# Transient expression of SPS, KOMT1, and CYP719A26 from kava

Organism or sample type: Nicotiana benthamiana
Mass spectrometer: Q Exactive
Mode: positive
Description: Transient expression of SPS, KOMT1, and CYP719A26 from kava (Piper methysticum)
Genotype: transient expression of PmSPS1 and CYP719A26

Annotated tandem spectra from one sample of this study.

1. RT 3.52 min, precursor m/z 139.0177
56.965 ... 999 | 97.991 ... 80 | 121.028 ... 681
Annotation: No confident match or formula.

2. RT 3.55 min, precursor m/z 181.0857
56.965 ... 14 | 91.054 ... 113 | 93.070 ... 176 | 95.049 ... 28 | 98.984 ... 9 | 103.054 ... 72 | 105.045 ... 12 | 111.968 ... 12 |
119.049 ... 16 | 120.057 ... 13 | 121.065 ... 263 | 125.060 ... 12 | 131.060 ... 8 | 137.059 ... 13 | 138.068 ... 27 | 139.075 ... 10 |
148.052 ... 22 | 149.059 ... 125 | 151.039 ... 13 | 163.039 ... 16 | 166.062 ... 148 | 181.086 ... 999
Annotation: Composition C10H13O3+; not identified further.
Annotated peaks: 181.086: C10H13O3+ (precursor); 166.062: C9H10O3+•; 151.039: C8H7O3+ (loss of C2H6); 149.059: C9H9O2+ (loss of CH4O); 138.068: C8H10O2+•; 137.059: C8H9O2+ (loss of C2H4O); 125.060: C7H9O2+ (loss of C3H4O); 121.065: C8H9O+ (loss of C2H4O2); 119.049: C8H7O+ (loss of C2H6O2); 103.054: C8H7+ (loss of C2H6O3); 95.049: C6H7O+ (loss of C4H6O2); 93.070: C7H9+ (loss of C3H4O3); 91.054: C7H7+ (loss of C3H6O3)
Ranked candidates for C10H14O4 [M+H-H2O]+: 1-(4-hydroxy-3,5-dimethoxyphenyl)ethanol, COc1cc(C(C)O)cc(OC)c1O, p=18%; 4-(2-hydroxyethyl)-2,6-dimethoxyphenol, COc1cc(CCO)cc(OC)c1O, p=4%; not listed, p=78%

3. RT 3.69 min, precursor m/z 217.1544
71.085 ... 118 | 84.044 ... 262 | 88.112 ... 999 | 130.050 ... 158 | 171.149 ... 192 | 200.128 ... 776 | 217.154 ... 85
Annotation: Likely formula C10H20N2O3 ([M+H]+, ion C10H21N2O3+).
Annotated peaks: 217.154: C10H21N2O3+ (precursor); 200.128: C10H18NO3+ (loss of NH3); 171.149: C9H19N2O+ (loss of CH2O2); 130.050: C5H8NO3+ (loss of C5H13N); 88.112: C5H14N+ (loss of C5H7NO3); 84.044: C4H6NO+ (loss of C6H15NO2); 71.085: C5H11+ (loss of C5H10N2O3)
Ranked candidates for C10H20N2O3 [M+H]+: 2-amino-5-oxo-5-(pentylamino)pentanoic acid, CCCCCNC(=O)CCC(N)C(=O)O, p=17%; CC(C)CCNC(=O)CCC(N)C(=O)O (in silico), p=8%; 2-amino-5-(2-methylbutylamino)-5-oxopentanoic acid, CCC(C)CNC(=O)CCC(N)C(=O)O (in silico), p=5%; not listed, p=70%

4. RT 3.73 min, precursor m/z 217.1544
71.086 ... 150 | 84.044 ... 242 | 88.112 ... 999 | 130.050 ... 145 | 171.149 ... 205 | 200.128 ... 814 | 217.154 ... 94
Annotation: Likely formula C10H20N2O3 ([M+H]+, ion C10H21N2O3+).
Annotated peaks: 217.154: C10H21N2O3+ (precursor); 200.128: C10H18NO3+ (loss of NH3); 171.149: C9H19N2O+ (loss of CH2O2); 130.050: C5H8NO3+ (loss of C5H13N); 88.112: C5H14N+ (loss of C5H7NO3); 84.044: C4H6NO+ (loss of C6H15NO2); 71.086: C5H11+ (loss of C5H10N2O3)
Ranked candidates for C10H20N2O3 [M+H]+: 2-amino-5-oxo-5-(pentylamino)pentanoic acid, CCCCCNC(=O)CCC(N)C(=O)O, p=17%; CC(C)CCNC(=O)CCC(N)C(=O)O (in silico), p=8%; 2-amino-5-(2-methylbutylamino)-5-oxopentanoic acid, CCC(C)CNC(=O)CCC(N)C(=O)O (in silico), p=5%; not listed, p=70%

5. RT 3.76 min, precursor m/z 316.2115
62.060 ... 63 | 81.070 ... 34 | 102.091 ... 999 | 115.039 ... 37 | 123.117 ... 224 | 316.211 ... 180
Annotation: Likely formula C16H29NO5 ([M+H]+, ion C16H30NO5+).
Annotated peaks: 316.211: C16H30NO5+ (precursor); 123.117: C9H15+ (loss of C7H15NO5); 102.091: C5H12NO+; 62.060: C2H8NO+
Ranked candidates for C16H29NO5 [M+H]+: COC(=O)CCC(=O)OCCN1C(C)(C)CC(O)CC1(C)C, p=11%; CC1(C)CC(OC(=O)CCCC(=O)O)CC(C)(C)N1CCO (in silico), p=3%; COC(=O)CCC(=O)OC1CC(C)(C)N(CCO)C(C)(C)C1 (in silico), p=3%; not listed, p=83%

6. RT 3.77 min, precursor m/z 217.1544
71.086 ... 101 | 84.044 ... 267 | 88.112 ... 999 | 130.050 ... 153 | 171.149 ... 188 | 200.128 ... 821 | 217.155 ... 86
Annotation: Likely formula C10H20N2O3 ([M+H]+, ion C10H21N2O3+).
Annotated peaks: 217.155: C10H21N2O3+ (precursor); 200.128: C10H18NO3+ (loss of NH3); 171.149: C9H19N2O+ (loss of CH2O2); 130.050: C5H8NO3+ (loss of C5H13N); 88.112: C5H14N+ (loss of C5H7NO3); 84.044: C4H6NO+ (loss of C6H15NO2); 71.086: C5H11+ (loss of C5H10N2O3)
Ranked candidates for C10H20N2O3 [M+H]+: 2-amino-5-oxo-5-(pentylamino)pentanoic acid, CCCCCNC(=O)CCC(N)C(=O)O, p=17%; CC(C)CCNC(=O)CCC(N)C(=O)O (in silico), p=8%; 2-amino-5-(2-methylbutylamino)-5-oxopentanoic acid, CCC(C)CNC(=O)CCC(N)C(=O)O (in silico), p=5%; not listed, p=70%

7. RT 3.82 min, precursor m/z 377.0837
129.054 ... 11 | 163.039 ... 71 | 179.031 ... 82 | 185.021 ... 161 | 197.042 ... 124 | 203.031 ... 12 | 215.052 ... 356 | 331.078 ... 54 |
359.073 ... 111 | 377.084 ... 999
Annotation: [M+Na]+ of Chlorogenic Acid (C16H18O9); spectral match. O=C(C=Cc1ccc(O)c(O)c1)OC1CC(O)(C(=O)O)CC(O)C1O.
Annotated peaks: 377.084: C16H18NaO9+ (precursor); 359.073: C16H16NaO8+ (loss of H2O); 215.052: C7H12NaO6+ (loss of C9H6O3); 197.042: C7H10NaO5+ (loss of C9H8O4); 185.021: C9H6NaO3+ (loss of C7H12O6); 179.031: C7H8NaO4+ (loss of C9H10O5); 163.039: C9H7O3+ caffeoyl acylium

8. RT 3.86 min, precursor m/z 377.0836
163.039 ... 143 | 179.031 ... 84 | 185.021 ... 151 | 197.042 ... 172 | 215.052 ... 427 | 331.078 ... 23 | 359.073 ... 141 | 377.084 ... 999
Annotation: Level 2: Chlorogenic Acid | C16H18O9 | [M+Na]+ | O=C(C=Cc1ccc(O)c(O)c1)OC1CC(O)(C(=O)O)CC(O)C1O.
Annotated peaks: 377.084: C16H18NaO9+ (precursor); 359.073: C16H16NaO8+ (loss of H2O); 215.052: C7H12NaO6+ (loss of C9H6O3); 197.042: C7H10NaO5+ (loss of C9H8O4); 185.021: C9H6NaO3+ (loss of C7H12O6); 179.031: C7H8NaO4+ (loss of C9H10O5); 163.039: C9H7O3+ caffeoyl acylium

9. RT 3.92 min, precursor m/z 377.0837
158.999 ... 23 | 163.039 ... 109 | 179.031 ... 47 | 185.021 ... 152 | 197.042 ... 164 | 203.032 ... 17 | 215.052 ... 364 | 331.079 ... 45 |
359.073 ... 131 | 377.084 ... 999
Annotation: C16H18O9, seen as [M+Na]+. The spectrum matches Chlorogenic Acid, C(=O)(C=Cc1ccc(O)c(O)c1)OC1CC(O)(C(=O)O)CC(O)C1O (MSI level 2).
Annotated peaks: 377.084: C16H18NaO9+ (precursor); 359.073: C16H16NaO8+ (loss of H2O); 215.052: C7H12NaO6+ (loss of C9H6O3); 197.042: C7H10NaO5+ (loss of C9H8O4); 185.021: C9H6NaO3+ (loss of C7H12O6); 179.031: C7H8NaO4+ (loss of C9H10O5); 163.039: C9H7O3+ caffeoyl acylium

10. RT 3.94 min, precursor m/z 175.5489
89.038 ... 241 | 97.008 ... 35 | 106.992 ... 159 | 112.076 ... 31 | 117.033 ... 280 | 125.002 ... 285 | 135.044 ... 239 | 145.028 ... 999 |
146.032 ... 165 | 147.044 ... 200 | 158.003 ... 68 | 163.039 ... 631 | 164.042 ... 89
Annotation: No confident match or formula.

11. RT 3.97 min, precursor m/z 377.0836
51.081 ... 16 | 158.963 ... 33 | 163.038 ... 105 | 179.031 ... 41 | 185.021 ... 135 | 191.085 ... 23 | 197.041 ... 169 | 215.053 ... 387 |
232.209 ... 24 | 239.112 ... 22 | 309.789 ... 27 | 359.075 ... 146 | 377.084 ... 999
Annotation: Chlorogenic Acid, C16H18O9, [M+Na]+, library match (level 2). SMILES O=C(C=Cc1ccc(O)c(O)c1)OC1CC(O)(C(=O)O)CC(O)C1O.
Annotated peaks: 377.084: C16H18NaO9+ (precursor); 215.053: C7H12NaO6+ (loss of C9H6O3); 197.041: C7H10NaO5+ (loss of C9H8O4); 185.021: C9H6NaO3+ (loss of C7H12O6); 179.031: C7H8NaO4+ (loss of C9H10O5); 163.038: C9H7O3+ caffeoyl acylium

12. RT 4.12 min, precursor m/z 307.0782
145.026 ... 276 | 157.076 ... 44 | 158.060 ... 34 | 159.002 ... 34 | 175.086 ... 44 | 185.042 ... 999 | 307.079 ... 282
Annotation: Likely formula C13H16O7 ([M+Na]+, ion C13H16NaO7+).
Annotated peaks: 307.079: C13H16NaO7+ (precursor); 185.042: C6H10NaO5+ (loss of C7H6O2); 145.026: C7H6NaO2+ (loss of C6H10O5)
Ranked candidates for C13H16O7 [M+Na]+: Benzoyl-beta-D-glucoside, O=C(OC1OC(CO)C(O)C(O)C1O)c1ccccc1, p=28%; Helicin, O=Cc1ccccc1OC1OC(CO)C(O)C(O)C1O, p=21%; Helicid, O=Cc1ccc(OC2OC(CO)C(O)C(O)C2O)cc1, p=4%; not listed, p=47%

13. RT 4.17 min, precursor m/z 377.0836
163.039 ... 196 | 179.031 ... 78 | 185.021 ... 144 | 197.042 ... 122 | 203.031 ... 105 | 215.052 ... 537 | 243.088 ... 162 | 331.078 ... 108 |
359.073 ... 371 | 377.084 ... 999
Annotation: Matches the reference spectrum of Chlorogenic Acid. Formula C16H18O9, ion [M+Na]+, structure O=C(C=Cc1ccc(O)c(O)c1)OC1CC(O)(C(=O)O)CC(O)C1O.
Annotated peaks: 377.084: C16H18NaO9+ (precursor); 359.073: C16H16NaO8+ (loss of H2O); 215.052: C7H12NaO6+ (loss of C9H6O3); 197.042: C7H10NaO5+ (loss of C9H8O4); 185.021: C9H6NaO3+ (loss of C7H12O6); 179.031: C7H8NaO4+ (loss of C9H10O5); 163.039: C9H7O3+ caffeoyl acylium

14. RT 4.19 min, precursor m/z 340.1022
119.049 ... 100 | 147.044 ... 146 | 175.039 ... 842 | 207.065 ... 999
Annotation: Composition C15H18NO8+; not identified further.
Annotated peaks: 207.065: C11H11O4+ (loss of C4H7NO4); 175.039: C10H7O3+ (loss of C5H11NO5); 147.044: C9H7O2+ (loss of C6H11NO6); 119.049: C8H7O+

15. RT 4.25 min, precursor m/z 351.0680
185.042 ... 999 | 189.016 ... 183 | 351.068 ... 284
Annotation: Likely formula C14H16O9 ([M+Na]+, ion C14H16NaO9+).
Annotated peaks: 351.068: C14H16NaO9+ (precursor); 189.016: C8H6NaO4+ (loss of C6H10O5); 185.042: C6H10NaO5+ (loss of C8H6O4)

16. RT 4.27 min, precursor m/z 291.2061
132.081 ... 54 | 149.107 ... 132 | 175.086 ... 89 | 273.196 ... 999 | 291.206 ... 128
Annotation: Likely formula C17H26N2O2 ([M+H]+, ion C17H27N2O2+).
Annotated peaks: 291.206: C17H27N2O2+ (precursor); 273.196: C17H25N2O+ (loss of H2O); 175.086: C10H11N2O+ (loss of C7H16O); 149.107: C9H13N2+ (loss of C8H14O2); 132.081: C9H10N+ (loss of C8H17NO2)

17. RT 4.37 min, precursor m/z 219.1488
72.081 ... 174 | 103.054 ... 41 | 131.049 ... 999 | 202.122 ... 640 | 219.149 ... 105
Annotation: Composition C13H19N2O+; not identified further.
Annotated peaks: 219.149: C13H19N2O+ (precursor); 202.122: C13H16NO+ (loss of NH3); 131.049: C9H7O+ (loss of C4H12N2); 103.054: C8H7+ (loss of C5H12N2O); 72.081: C4H10N+ (loss of C9H9NO)

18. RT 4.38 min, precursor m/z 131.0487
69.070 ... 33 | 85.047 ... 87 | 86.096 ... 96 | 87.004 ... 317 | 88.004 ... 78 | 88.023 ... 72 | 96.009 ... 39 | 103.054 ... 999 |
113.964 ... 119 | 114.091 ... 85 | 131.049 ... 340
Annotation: Composition C9H7O+; not identified further.
Annotated peaks: 131.049: C9H7O+ (precursor); 103.054: C8H7+ (loss of CO)

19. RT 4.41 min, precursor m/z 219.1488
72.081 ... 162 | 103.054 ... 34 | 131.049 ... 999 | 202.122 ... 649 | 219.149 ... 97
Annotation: Composition C13H19N2O+; not identified further. Likely class: Cinnamic acids and derivatives.
Annotated peaks: 219.149: C13H19N2O+ (precursor); 202.122: C13H16NO+ (loss of NH3); 131.049: C9H7O+ (loss of C4H12N2); 72.081: C4H10N+ (loss of C9H9NO)

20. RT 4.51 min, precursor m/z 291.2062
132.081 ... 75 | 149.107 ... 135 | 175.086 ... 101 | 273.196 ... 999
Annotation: Likely formula C17H26N2O2 ([M+H]+, ion C17H27N2O2+). Likely class: Pyridines and derivatives.
Annotated peaks: 273.196: C17H25N2O+ (loss of H2O); 175.086: C10H11N2O+ (loss of C7H16O); 149.107: C9H13N2+ (loss of C8H14O2); 132.081: C9H10N+ (loss of C8H17NO2)

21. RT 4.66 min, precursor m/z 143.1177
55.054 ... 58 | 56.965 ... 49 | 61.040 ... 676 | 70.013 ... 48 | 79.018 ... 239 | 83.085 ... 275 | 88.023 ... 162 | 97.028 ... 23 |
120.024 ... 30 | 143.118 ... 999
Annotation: Likely formula C7H14N2O ([M+H]+, ion C7H15N2O+).
Annotated peaks: 143.118: C7H15N2O+ (precursor); 83.085: C6H11+ (loss of CH4N2O); 55.054: C4H7+ (loss of C3H8N2O)
Ranked candidates for C7H14N2O [M+H]+: cyclohexylurea, NC(=O)NC1CCCCC1, p=35%; N-cyclohexyl-N-methylnitrous amide, CN(N=O)C1CCCCC1, p=4%; not listed, p=61%

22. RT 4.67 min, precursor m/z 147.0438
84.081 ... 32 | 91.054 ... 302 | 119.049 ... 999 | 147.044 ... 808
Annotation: Composition C9H7O2+; not identified further.
Annotated peaks: 147.044: C9H7O2+ (precursor); 119.049: C8H7O+ (loss of CO); 91.054: C7H7+ (loss of C2O2)
